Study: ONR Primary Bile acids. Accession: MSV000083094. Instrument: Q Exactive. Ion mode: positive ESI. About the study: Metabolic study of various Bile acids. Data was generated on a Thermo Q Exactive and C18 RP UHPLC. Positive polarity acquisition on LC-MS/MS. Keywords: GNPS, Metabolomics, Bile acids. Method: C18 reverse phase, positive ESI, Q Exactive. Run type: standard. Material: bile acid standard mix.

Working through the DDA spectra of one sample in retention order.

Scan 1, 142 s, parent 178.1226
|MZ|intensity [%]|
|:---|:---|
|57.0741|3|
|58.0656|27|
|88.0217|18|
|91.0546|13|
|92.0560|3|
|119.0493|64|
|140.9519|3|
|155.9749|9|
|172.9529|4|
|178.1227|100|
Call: Composition C11H16NO+; not identified further.
Candidates for C11H16NO [M]+, with the chance of each: (3-formylphenyl)methyl-trimethylazanium, C[N+](C)(C)Cc1cccc(C=O)c1 34%; (2-formylphenyl)methyl-trimethylazanium, C[N+](C)(C)Cc1ccccc1C=O 27%; trimethyl(phenacyl)azanium, C[N+](C)(C)CC(=O)c1ccccc1 16%; (4-formylphenyl)methyl-trimethylazanium, C[N+](C)(C)Cc1ccc(C=O)cc1 4%; none of these 19%
Peaks: 58.0656 C3H8N+; 91.0546 C7H7+ (C4H9NO lost); 119.0493 C8H7O+ (C3H9N lost); 178.1227 C11H16NO+ precursor

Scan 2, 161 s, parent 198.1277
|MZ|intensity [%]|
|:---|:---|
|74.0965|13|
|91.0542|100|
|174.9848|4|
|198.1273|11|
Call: Composition C14H16N+; not identified further. Class: Benzene and substituted derivatives.
Peaks: 91.0542 C7H7+; 198.1273 C14H16N+ precursor

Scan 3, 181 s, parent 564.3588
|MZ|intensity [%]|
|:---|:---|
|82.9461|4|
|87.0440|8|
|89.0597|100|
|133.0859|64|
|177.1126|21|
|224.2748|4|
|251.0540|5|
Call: Best structure, with high confidence: dodecaethylene glycol, OCCOCCOCCOCCOCCOCCOCCOCCOCCOCCOCCOCCO (C24H50O13, [M+NH4]+). Class: Organooxygen compounds.
Candidates for C24H50O13 [M+NH4]+, with the chance of each: dodecaethylene glycol, OCCOCCOCCOCCOCCOCCOCCOCCOCCOCCOCCOCCO 96%; none of these 4%
Peaks: 87.0440 C4H7O2+; 89.0597 C4H9O2+ from *CCOCCO; 133.0859 C6H13O3+ from *CCOCCOCCO; 177.1126 C8H17O4+ from *CCOCCOCCOCCO

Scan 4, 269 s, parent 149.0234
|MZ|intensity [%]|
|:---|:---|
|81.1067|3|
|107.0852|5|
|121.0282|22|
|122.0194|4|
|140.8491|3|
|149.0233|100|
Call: Composition C8H5O3+; not identified further.
Peaks: 121.0282 C7H5O2+ (CO lost); 149.0233 C8H5O3+ precursor

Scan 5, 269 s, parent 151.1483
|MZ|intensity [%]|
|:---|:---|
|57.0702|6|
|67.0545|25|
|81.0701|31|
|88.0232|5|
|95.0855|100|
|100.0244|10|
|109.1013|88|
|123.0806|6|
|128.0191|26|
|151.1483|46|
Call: Composition C11H19+; not identified further.
Peaks: 57.0702 C4H9+ (C7H10 lost); 67.0545 C5H7+ (C6H12 lost); 81.0701 C6H9+ (C5H10 lost); 95.0855 C7H11+ (C4H8 lost); 109.1013 C8H13+ (C3H6 lost); 151.1483 C11H19+ precursor

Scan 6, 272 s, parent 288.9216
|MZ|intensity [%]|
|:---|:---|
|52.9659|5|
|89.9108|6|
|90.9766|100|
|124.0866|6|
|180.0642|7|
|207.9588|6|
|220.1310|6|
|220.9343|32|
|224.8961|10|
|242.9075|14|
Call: Unknown.

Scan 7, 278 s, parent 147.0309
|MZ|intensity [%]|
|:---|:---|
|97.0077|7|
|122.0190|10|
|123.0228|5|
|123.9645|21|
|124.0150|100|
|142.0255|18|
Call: Unknown.

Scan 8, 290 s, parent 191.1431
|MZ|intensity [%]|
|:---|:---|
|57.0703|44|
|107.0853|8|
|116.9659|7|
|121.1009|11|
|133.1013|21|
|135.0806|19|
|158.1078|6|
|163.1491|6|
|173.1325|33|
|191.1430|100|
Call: Composition C13H19O+; not identified further.
Peaks: 57.0703 C4H9+; 107.0853 C8H11+ (C5H8O lost); 121.1009 C9H13+ (C4H6O lost); 133.1013 C10H13+ (C3H6O lost); 135.0806 C9H11O+ (C4H8 lost); 163.1491 C12H19+ (CO lost); 173.1325 C13H17+ (H2O lost); 191.1430 C13H19O+ precursor

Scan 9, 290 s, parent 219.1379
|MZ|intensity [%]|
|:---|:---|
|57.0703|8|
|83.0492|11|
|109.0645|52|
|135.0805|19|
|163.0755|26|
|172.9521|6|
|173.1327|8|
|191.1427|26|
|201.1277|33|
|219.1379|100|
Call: Composition C14H19O2+; not identified further.
Peaks: 57.0703 C4H9+; 83.0492 C5H7O+; 109.0645 C7H9O+; 135.0805 C9H11O+ (C5H8O lost); 163.0755 C10H11O2+ (C4H8 lost); 173.1327 C13H17+ (CH2O2 lost); 191.1427 C13H19O+ (CO lost); 201.1277 C14H17O+ (H2O lost); 219.1379 C14H19O2+ precursor

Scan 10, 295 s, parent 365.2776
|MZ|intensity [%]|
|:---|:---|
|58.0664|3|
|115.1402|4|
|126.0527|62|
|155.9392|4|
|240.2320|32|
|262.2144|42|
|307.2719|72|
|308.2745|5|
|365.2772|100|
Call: Lauramidopropyl betaine, CCCCCCCCCCCC(=O)NCCC[N+](C)(C)CC(=O)[O-] or a close isomer (C19H38N2O3, [M+Na]+). Class: Carboxylic acids and derivatives.
Candidates for C19H38N2O3 [M+Na]+, with the chance of each: Lauramidopropyl betaine, CCCCCCCCCCCC(=O)NCCC[N+](C)(C)CC(=O)[O-] 94%; none of these 6%
Peaks: 126.0527 C4H9NNaO2+; 240.2320 C15H30NO+; 262.2144 C15H29NNaO+; 307.2719 C17H36N2NaO+ (C2H2O2 lost); 365.2772 C19H38N2NaO3+ precursor

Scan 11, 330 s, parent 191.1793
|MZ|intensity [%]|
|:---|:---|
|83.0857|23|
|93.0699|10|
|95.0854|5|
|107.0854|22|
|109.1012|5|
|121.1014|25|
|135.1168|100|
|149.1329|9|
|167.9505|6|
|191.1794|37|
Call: Composition C14H23+; not identified further.
Peaks: 83.0857 C6H11+; 93.0699 C7H9+ (C7H14 lost); 95.0854 C7H11+ (C7H12 lost); 107.0854 C8H11+ (C6H12 lost); 109.1012 C8H13+ (C6H10 lost); 121.1014 C9H13+ (C5H10 lost); 135.1168 C10H15+ (C4H8 lost); 149.1329 C11H17+ (C3H6 lost); 191.1794 C14H23+ precursor

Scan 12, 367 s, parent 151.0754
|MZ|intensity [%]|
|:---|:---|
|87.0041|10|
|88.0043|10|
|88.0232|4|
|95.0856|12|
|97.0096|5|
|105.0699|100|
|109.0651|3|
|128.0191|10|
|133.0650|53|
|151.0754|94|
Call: Ion C9H11O2+, likely [M+H]+ of C9H10O2; structure open.
Candidates for C9H10O2 [M+H]+, with the chance of each: Hydrocinnamic acid, O=C(O)CCc1ccccc1 30%; CC(=O)c1cc(C)ccc1O 5%; none of these 65%
Peaks: 95.0856 C7H11+ (C2O2 lost); 105.0699 C8H9+ (CH2O2 lost); 133.0650 C9H9O+ (H2O lost); 151.0754 C9H11O2+ precursor
